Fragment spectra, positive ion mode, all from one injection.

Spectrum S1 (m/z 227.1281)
peak 227.1280 I=1000 "C12H19O4+ (precursor)"
peak 209.1535 I=82
peak 189.1120 I=292 "C9H17O4+ loss of C3H2"
peak 171.1016 I=86 "C9H15O3+ loss of C3H4O"
peak 151.1117 I=114 "C10H15O+ loss of C2H4O3"
peak 135.0803 I=78 "C9H11O+ loss of C3H8O3"
peak 127.1117 I=68 "C8H15O+"
peak 125.0960 I=629 "C8H13O+"
peak 123.0803 I=86 "C8H11O+"
peak 109.1012 I=230 "C8H13+"
peak 107.0855 I=168 "C8H11+"
peak 97.1012 I=434 "C7H13+"
peak 93.0699 I=77 "C7H9+"
peak 83.0856 I=110 "C6H11+"
peak 81.0700 I=76 "C6H9+"
peak 79.0544 I=92 "C6H7+"
peak 67.0545 I=156 "C5H7+"
peak 55.0547 I=115 "C4H7+"
-> The ion is C12H19O4+. Confidence 1.00. It comes off at 2.6 min.

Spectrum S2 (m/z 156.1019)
peak 156.1019 I=1000 "C8H14NO2+ (precursor)"
peak 139.0753 I=125 "C8H11O2+ loss of NH3"
peak 138.0912 I=129 "C8H12NO+ loss of H2O"
peak 126.0912 I=121 "C7H12NO+ loss of CH2O"
peak 111.0805 I=138 "C7H11O+ loss of CH3NO"
peak 110.0965 I=85 "C7H12N+ loss of CH2O2"
peak 110.0712 I=105
peak 110.0599 I=114 "C6H8NO+ loss of C2H6O"
peak 109.1012 I=60
peak 109.0648 I=74 "C7H9O+ loss of CH5NO"
peak 97.0648 I=250 "C6H9O+ loss of C2H5NO"
peak 95.0855 I=259 "C7H11+ loss of CH3NO2"
peak 93.0699 I=149 "C7H9+ loss of CH5NO2"
peak 83.0856 I=135 "C6H11+ loss of C2H3NO2"
peak 69.0702 I=315 "C5H9+ loss of C3H5NO2"
peak 67.0546 I=104 "C5H7+ loss of C3H7NO2"
peak 56.9653 I=61
peak 55.0547 I=111 "C4H7+"
-> The ion is C8H14NO2+. Confidence 0.99. It comes off at 2.2 min.

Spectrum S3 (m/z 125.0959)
peak 125.0960 I=896 "C8H13O+ (precursor)"
peak 107.0855 I=238 "C8H11+ loss of H2O"
peak 97.1012 I=453 "C7H13+ loss of CO"
peak 97.0648 I=40 "C6H9O+ loss of C2H4"
peak 91.0542 I=42 "C7H7+ loss of CH6O"
peak 84.9598 I=46
peak 83.0856 I=152 "C6H11+ loss of C2H2O"
peak 83.0492 I=108 "C5H7O+ loss of C3H6"
peak 81.0700 I=417 "C6H9+ loss of C2H4O"
peak 79.0544 I=248 "C6H7+ loss of C2H6O"
peak 69.0702 I=251 "C5H9+ loss of C3H4O"
peak 69.0338 I=69 "C4H5O+ loss of C4H8"
peak 67.0545 I=163 "C5H7+ loss of C3H6O"
peak 55.0547 I=1000 "C4H7+ loss of C4H6O"
peak 55.0183 I=144 "C3H3O+ loss of C5H10"
-> The ion is C8H13O+. Confidence 1.00. It comes off at 2.8 min.

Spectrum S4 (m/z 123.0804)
peak 123.0804 I=162 "C8H11O+ (precursor)"
peak 95.0855 I=104 "C7H11+ loss of CO"
peak 95.0491 I=41 "C6H7O+ loss of C2H4"
peak 88.0232 I=579
peak 81.0700 I=84 "C6H9+ loss of C2H2O"
peak 79.0181 I=1000 "C5H3O+ loss of C3H8"
peak 70.0129 I=135
peak 67.0546 I=78 "C5H7+ loss of C3H4O"
peak 56.9653 I=371
-> Ion C8H11O+, likely [M+H]+ of C8H10O; structure open. Confidence 0.98. It comes off at 2.4 min.

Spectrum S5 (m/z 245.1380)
peak 245.1382 I=579 "C12H21O5+ (precursor)"
peak 227.1277 I=349
peak 194.1177 I=91
peak 189.1120 I=767 "C9H17O4+ loss of C3H4O"
peak 171.1015 I=177 "C9H15O3+ loss of C3H6O2"
peak 153.0911 I=69 "C9H13O2+ loss of C3H8O3"
peak 143.1065 I=55
peak 135.0803 I=98 "C9H11O+"
peak 125.0961 I=1000 "C8H13O+"
peak 107.0855 I=207 "C8H11+"
peak 97.1012 I=817 "C7H13+"
peak 83.0856 I=247 "C6H11+"
peak 81.0701 I=94 "C6H9+"
peak 79.0544 I=73 "C6H7+"
peak 69.0338 I=76 "C4H5O+"
peak 67.0546 I=135 "C5H7+"
peak 57.0340 I=141 "C3H5O+"
peak 55.0547 I=230 "C4H7+"
-> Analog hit: Diethyl 2-methyl-3-oxosuccinate | CCOC(=O)C(=O)C(C)C(=O)OCC | [M+H]+ | delta +42.0470 | +C3H6. Formula C12H20O5, [M+H]+. The formula is firmer than the structure. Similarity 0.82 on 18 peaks. It comes off at 2.7 min.

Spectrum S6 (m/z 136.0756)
peak 136.0757 I=1000 "C8H10NO+ (precursor)"
peak 126.0550 I=62
peak 122.0726 I=25
peak 122.0362 I=53
peak 119.0854 I=14
peak 118.0651 I=15 "C8H8N+ loss of H2O"
peak 109.1011 I=27
peak 109.0648 I=21 "C7H9O+ loss of HCN"
peak 108.0808 I=51 "C7H10N+ loss of CO"
peak 107.0855 I=42
peak 95.0856 I=16
peak 95.0491 I=73 "C6H7O+ loss of C2H3N"
peak 93.0699 I=109 "C7H9+ loss of HNCO"
peak 93.0574 I=21
peak 91.0542 I=232 "C7H7+ loss of CH3NO"
peak 81.0701 I=31 "C6H9+ loss of C2HNO"
peak 79.0544 I=30 "C6H7+ loss of C2H3NO"
peak 67.0546 I=30 "C5H7+ loss of C3H3NO"
-> The ion is C8H10NO+. Confidence 1.00. It comes off at 2.6 min.

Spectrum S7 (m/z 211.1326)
peak 169.1223 I=251 "C10H17O2+ loss of C2H2O"
peak 153.0909 I=170 "C9H13O2+ loss of C3H6O"
peak 151.1117 I=109 "C10H15O+ loss of C2H4O2"
peak 135.0803 I=135 "C9H11O+ loss of C3H8O2"
peak 133.1011 I=64
peak 109.0648 I=218 "C7H9O+"
peak 99.0440 I=1000 "C5H7O2+"
peak 95.0491 I=452 "C6H7O+"
peak 93.0699 I=63 "C7H9+"
peak 71.0494 I=117 "C4H7O+"
-> The ion is C12H19O3+. Confidence 1.00. It comes off at 1.9 min.

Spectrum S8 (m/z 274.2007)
peak 228.1593 I=44 "C12H22NO3+ loss of C2H6O"
peak 153.0910 I=56
peak 144.0807 I=48 "C10H10N+"
peak 140.1069 I=67 "C8H14NO+"
peak 131.0491 I=50 "C9H7O+"
peak 129.1021 I=44
peak 126.0551 I=69 "C6H8NO2+"
peak 114.1278 I=66 "C7H16N+"
peak 103.0542 I=41 "C8H7+"
peak 99.0440 I=66 "C5H7O2+"
peak 86.0965 I=117 "C5H12N+"
peak 84.0809 I=119 "C5H10N+"
peak 72.0810 I=42 "C4H10N+"
peak 71.0494 I=41 "C4H7O+"
peak 70.0654 I=1000 "C4H8N+"
-> Ion C14H28NO4+, likely [M+H]+ of C14H27NO4; structure open. Confidence 0.74. It comes off at 1.9 min.

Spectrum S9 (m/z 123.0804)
peak 123.0804 I=309 "C8H11O+ (precursor)"
peak 105.0699 I=59 "C8H9+ loss of H2O"
peak 95.0855 I=252 "C7H11+ loss of CO"
peak 95.0491 I=173 "C6H7O+ loss of C2H4"
peak 88.0232 I=589
peak 81.0700 I=165 "C6H9+ loss of C2H2O"
peak 79.0544 I=204 "C6H7+ loss of C2H4O"
peak 79.0180 I=1000 "C5H3O+ loss of C3H8"
peak 70.0128 I=135
peak 67.0546 I=152 "C5H7+ loss of C3H4O"
peak 56.9653 I=335
-> Ion C8H11O+, likely [M+H]+ of C8H10O; structure open. Confidence 0.97. It comes off at 2.0 min.

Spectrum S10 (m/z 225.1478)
peak 207.1366 I=721 "C13H19O2+ loss of H2O"
peak 165.1274 I=342 "C11H17O+ loss of C2H4O2"
peak 161.1324 I=385 "C12H17+ loss of CH2O2 + H2O"
peak 161.0960 I=299 "C11H13O+ loss of C2H8O2"
peak 149.0961 I=1000 "C10H13O+ loss of C3H8O2"
peak 139.0753 I=827 "C8H11O2+ loss of C5H10O"
peak 123.0804 I=850 "C8H11O+"
peak 121.1011 I=664
peak 120.0808 I=456
peak 119.0855 I=580 "C9H11+"
peak 111.0804 I=413 "C7H11O+"
peak 109.0648 I=416 "C7H9O+"
peak 107.0855 I=445 "C8H11+"
peak 99.0441 I=820 "C5H7O2+"
peak 97.0648 I=350 "C6H9O+"
peak 95.0491 I=378 "C6H7O+"
peak 93.0699 I=319 "C7H9+"
peak 71.0494 I=318 "C4H7O+"
-> Level 4: C13H21O3+. It comes off at 2.1 min.

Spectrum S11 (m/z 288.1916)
peak 157.0972 I=228
peak 143.1179 I=94 "C7H15N2O+"
peak 132.1018 I=151 "C6H14NO2+"
peak 129.1022 I=1000 "C6H13N2O+"
peak 86.0965 I=258 "C5H12N+"
peak 72.0811 I=395 "C4H10N+"
-> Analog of ValylIsoleucine (CCC(C)C(NC(=O)C(N)C(C)C)C(=O)O); mass difference +57.0215, +C2H3NO. That gives C13H25N3O4 ([M+H]+). Treat the relationship as a lead only. It comes off at 1.8 min.

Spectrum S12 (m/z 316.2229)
peak 245.1859 I=53 "C12H25N2O3+ loss of C3H5NO"
peak 185.1284 I=323 "C9H17N2O2+"
peak 157.1336 I=978 "C8H17N2O+"
peak 132.1018 I=82 "C6H14NO2+"
peak 130.0862 I=105 "C6H12NO2+"
peak 86.0965 I=1000 "C5H12N+"
peak 84.0809 I=46 "C5H10N+"
-> Ion C15H30N3O4+, likely [M+H]+ of C15H29N3O4; structure open. Confidence 0.98. It comes off at 2.3 min.
Candidates for C15H29N3O4 [M+H]+, with the chance of each: Ala-Ile-Ile, CCC(C)C(NC(=O)C(NC(=O)C(C)N)C(C)CC)C(=O)O, p=0.08; Ala-Ile-Leu, CCC(C)C(NC(=O)C(C)N)C(=O)NC(CC(C)C)C(=O)O, p=0.06; Ala-Leu-Ile, CCC(C)C(NC(=O)C(CC(C)C)NC(=O)C(C)N)C(=O)O, p=0.05; Ala-Leu-Leu, CC(C)CC(NC(=O)C(CC(C)C)NC(=O)C(C)N)C(=O)O, p=0.03; something else, p=0.78

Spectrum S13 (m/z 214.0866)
peak 214.0862 I=231 "C13H12NO2+ (precursor)"
peak 196.0758 I=99 "C13H10NO+ loss of H2O"
peak 172.0756 I=81 "C11H10NO+ loss of C2H2O"
peak 170.0964 I=67 "C12H12N+ loss of CO2"
peak 169.0870 I=92
peak 168.1031 I=40
peak 168.0808 I=1000 "C12H10N+ loss of CH2O2"
peak 155.0705 I=40
peak 154.0651 I=403 "C11H8N+ loss of C2H4O2"
peak 153.0910 I=65
peak 125.0596 I=41 "C7H9O2+ loss of C6H3N"
peak 105.0699 I=193 "C8H9+"
peak 86.0965 I=65
-> The ion is C13H12NO2+. Confidence 1.00. It comes off at 1.9 min.

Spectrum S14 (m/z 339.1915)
peak 214.1073 I=1000 "C10H16NO4+"
peak 212.1281 I=237 "C11H18NO3+"
peak 196.0968 I=721 "C10H14NO3+"
peak 194.1176 I=50 "C11H16NO2+"
peak 128.0705 I=115 "C6H10NO2+"
peak 126.0913 I=355 "C7H12NO+"
peak 88.0757 I=92 "C4H10NO+"
peak 87.0679 I=40
peak 86.0601 I=409 "C4H8NO+"
peak 83.0856 I=164 "C6H11+"
peak 55.0547 I=63 "C4H7+"
-> Best formula C17H26N2O5 as [M+H]+; not identified further. It comes off at 2.5 min.

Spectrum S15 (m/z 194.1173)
peak 194.1175 I=1000 "C11H16NO2+ (precursor)"
peak 167.1067 I=83 "C10H15O2+ loss of HCN"
peak 166.1227 I=421 "C10H16NO+ loss of CO"
peak 152.1070 I=241 "C9H14NO+ loss of C2H2O"
peak 147.1168 I=97
peak 138.1277 I=512 "C9H16N+ loss of C2O2"
peak 135.0804 I=99 "C9H11O+ loss of C2H5NO"
peak 135.0440 I=80 "C8H7O2+ loss of C3H9N"
peak 133.1011 I=91
peak 124.1121 I=292 "C8H14N+ loss of C3H2O2"
peak 121.1011 I=103
peak 107.0855 I=105 "C8H11+ loss of C3H5NO2"
peak 105.0699 I=83 "C8H9+ loss of C3H7NO2"
peak 98.0601 I=156 "C5H8NO+ loss of C6H8O"
peak 97.1012 I=243 "C7H13+ loss of C4H3NO2"
peak 93.0699 I=115 "C7H9+"
peak 69.0702 I=102 "C5H9+"
peak 55.0547 I=172 "C4H7+"
-> Ion formula probably C11H16NO2+. Confidence 0.74. It comes off at 2.6 min.

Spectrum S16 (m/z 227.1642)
peak 209.1535 I=240 "C13H21O2+ loss of H2O"
peak 191.1428 I=122 "C13H19O+ loss of 2 H2O"
peak 173.1324 I=105 "C13H17+ loss of 3 H2O"
peak 169.1222 I=65 "C10H17O2+ loss of C3H6O"
peak 167.1430 I=79 "C11H19O+ loss of C2H4O2"
peak 151.1117 I=351 "C10H15O+ loss of C3H8O2"
peak 149.1324 I=122 "C11H17+ loss of C2H6O3"
peak 133.1010 I=119
peak 127.1116 I=387 "C8H15O+"
peak 125.0960 I=85 "C8H13O+"
peak 123.0803 I=294 "C8H11O+"
peak 121.1011 I=89
peak 109.1012 I=1000 "C8H13+"
peak 107.0855 I=93 "C8H11+"
peak 99.0804 I=118 "C6H11O+"
peak 99.0441 I=97 "C5H7O2+"
peak 93.0699 I=87 "C7H9+"
peak 71.0494 I=175 "C4H7O+"
-> The ion is C13H23O3+. Confidence 1.00. It comes off at 2.5 min.

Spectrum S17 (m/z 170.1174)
peak 170.1175 I=932 "C9H16NO2+ (precursor)"
peak 140.1069 I=523 "C8H14NO+ loss of CH2O"
peak 138.0913 I=1000 "C8H12NO+ loss of CH4O"
peak 127.1117 I=250 "C8H15O+ loss of HNCO"
peak 125.0960 I=322 "C8H13O+ loss of CH3NO"
peak 110.0964 I=356 "C7H12N+ loss of C2H4O2"
peak 110.0600 I=709 "C6H8NO+ loss of C3H8O"
peak 107.0855 I=296 "C8H11+ loss of CH5NO2"
peak 97.1012 I=334 "C7H13+ loss of C2H3NO2"
peak 97.0648 I=175 "C6H9O+ loss of C3H7NO"
peak 95.0855 I=657 "C7H11+ loss of C2H5NO2"
peak 93.0699 I=208 "C7H9+ loss of C2H7NO2"
peak 85.0648 I=383 "C5H9O+ loss of C4H7NO"
peak 83.0856 I=239 "C6H11+ loss of C3H5NO2"
peak 79.0544 I=148 "C6H7+ loss of C3H9NO2"
peak 69.0702 I=159 "C5H9+"
peak 67.0545 I=206 "C5H7+"
peak 55.0547 I=202 "C4H7+"
-> The ion is C9H16NO2+. Confidence 1.00. It comes off at 2.1 min.

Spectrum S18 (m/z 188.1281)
peak 170.1175 I=567 "C9H16NO2+ loss of H2O"
peak 156.1020 I=375 "C8H14NO2+ loss of CH4O"
peak 140.1069 I=128 "C8H14NO+ loss of CH4O2"
peak 139.0947 I=45
peak 138.0913 I=1000 "C8H12NO+ loss of CH6O2"
peak 125.0960 I=61 "C8H13O+ loss of CH5NO2"
peak 123.0803 I=41 "C8H11O+ loss of CH7NO2"
peak 110.0964 I=494 "C7H12N+ loss of C2H6O3"
peak 110.0600 I=104 "C6H8NO+ loss of C3H10O2"
peak 107.0855 I=45 "C8H11+ loss of CH7NO3"
peak 97.1011 I=42 "C7H13+ loss of C2H5NO3"
peak 96.0807 I=48 "C6H10N+ loss of C3H8O3"
peak 96.0443 I=52 "C5H6NO+ loss of C4H12O2"
peak 95.0855 I=99 "C7H11+ loss of C2H7NO3"
peak 83.0856 I=72 "C6H11+"
peak 82.0652 I=43 "C5H8N+"
peak 69.0702 I=42 "C5H9+"
-> Ion C9H18NO3+, likely [M+H]+ of C9H17NO3; structure open. Confidence 0.98. It comes off at 2.1 min.

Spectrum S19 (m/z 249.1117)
peak 249.1119 I=1000 "C14H17O4+ (precursor)"
peak 231.1012 I=75 "C14H15O3+ loss of H2O"
peak 221.1171 I=38 "C13H17O3+ loss of CO"
peak 216.0780 I=39 "C13H12O3+•"
peak 204.0780 I=114 "C12H12O3+•"
peak 199.0751 I=29 "C13H11O2+ loss of CH6O2"
peak 189.0909 I=109 "C12H13O2+ loss of C2H4O2"
peak 187.0753 I=199 "C12H11O2+ loss of C2H6O2"
peak 171.0803 I=52 "C12H11O+ loss of C2H6O3"
peak 170.0725 I=29 "C12H10O+•"
peak 161.0961 I=73 "C11H13O+ loss of C3H4O3"
peak 159.0805 I=260 "C11H11O+ loss of C3H6O3"
peak 157.0649 I=59 "C11H9O+ loss of C3H8O3"
peak 143.0856 I=33 "C11H11+"
peak 141.0698 I=27 "C11H9+"
peak 131.0855 I=127 "C10H11+"
peak 129.0698 I=87 "C10H9+"
peak 128.0619 I=28 "C10H8+•"
-> The ion is C14H17O4+. Confidence 1.00. It comes off at 2.3 min.

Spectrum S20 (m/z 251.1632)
peak 251.1633 I=517 "C15H23O3+ (precursor)"
peak 233.1533 I=549 "C15H21O2+ loss of H2O"
peak 208.1331 I=783
peak 175.1117 I=471 "C12H15O+ loss of C3H8O2"
peak 169.1223 I=822 "C10H17O2+ loss of C5H6O"
peak 151.1118 I=548 "C10H15O+"
peak 135.0805 I=349 "C9H11O+"
peak 133.1011 I=848
peak 125.0961 I=1000 "C8H13O+"
peak 123.0804 I=712 "C8H11O+"
peak 111.0804 I=461 "C7H11O+"
peak 109.0648 I=449 "C7H9O+"
peak 107.0855 I=402 "C8H11+"
peak 105.0698 I=400 "C8H9+"
peak 99.0440 I=590 "C5H7O2+"
peak 95.0854 I=351 "C7H11+"
peak 93.0699 I=817 "C7H9+"
peak 85.0649 I=571 "C5H9O+"
-> The ion is C15H23O3+. Confidence 1.00. It comes off at 2.7 min.

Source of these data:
Source: Homo sapiens
MS platform: Q Exactive
Preparation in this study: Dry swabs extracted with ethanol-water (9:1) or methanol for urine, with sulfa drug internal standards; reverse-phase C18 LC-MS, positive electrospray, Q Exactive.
Extract: ethanol-water (9:1)
Clinical group: healthy
Method: C18 positive ESI, Q Exactive
Material: feces
Data set: Amerindians UrbanizationGradient
